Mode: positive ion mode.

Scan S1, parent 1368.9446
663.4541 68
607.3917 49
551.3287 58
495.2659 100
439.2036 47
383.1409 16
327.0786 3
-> Unassigned. RT 11.8 min.

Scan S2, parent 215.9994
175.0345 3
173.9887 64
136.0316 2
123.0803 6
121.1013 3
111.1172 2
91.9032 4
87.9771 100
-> Unassigned. RT 12.4 min.

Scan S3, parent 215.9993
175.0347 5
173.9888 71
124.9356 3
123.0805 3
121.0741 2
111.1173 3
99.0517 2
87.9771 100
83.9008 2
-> Unknown. RT 12.5 min.

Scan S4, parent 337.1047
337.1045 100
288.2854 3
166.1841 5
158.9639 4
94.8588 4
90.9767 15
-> Not annotated. RT 13.1 min.

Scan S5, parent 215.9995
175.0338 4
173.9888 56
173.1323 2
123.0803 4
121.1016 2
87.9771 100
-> No annotation. RT 13.4 min.

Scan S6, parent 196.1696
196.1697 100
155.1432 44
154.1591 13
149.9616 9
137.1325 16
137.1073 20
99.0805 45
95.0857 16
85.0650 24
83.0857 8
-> Ion formula C12H22NO+; adduct and structure open. (p = 0.93). RT 13.7 min.
Annotated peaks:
83.0857: C6H11+ loss of C6H11NO
85.0650: C5H9O+ loss of C7H13N
95.0857: C7H11+ loss of C5H11NO
99.0805: C6H11O+ loss of C6H11N
137.1325: C10H17+ loss of C2H5NO
154.1591: C10H20N+ loss of C2H2O
155.1432: C10H19O+ loss of C2H3N
196.1697: precursor

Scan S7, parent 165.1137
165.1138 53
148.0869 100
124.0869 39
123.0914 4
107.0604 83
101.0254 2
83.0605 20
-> Ion formula C8H13N4+; adduct and structure open. (p = 1.00). RT 13.7 min.
Annotated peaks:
83.0605: C4H7N2+ loss of C4H6N2
107.0604: C6H7N2+ loss of C2H6N2
123.0914: C7H11N2+ loss of CH2N2
124.0869: C6H10N3+ loss of C2H3N
148.0869: C8H10N3+ loss of NH3
165.1138: precursor

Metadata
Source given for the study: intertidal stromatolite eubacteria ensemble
Instrument: Q Exactive
Preparation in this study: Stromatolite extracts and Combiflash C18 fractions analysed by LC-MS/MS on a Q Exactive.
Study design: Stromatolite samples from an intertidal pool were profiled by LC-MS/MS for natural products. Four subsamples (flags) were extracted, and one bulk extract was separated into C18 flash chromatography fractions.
Setting: intertidal pool
Study: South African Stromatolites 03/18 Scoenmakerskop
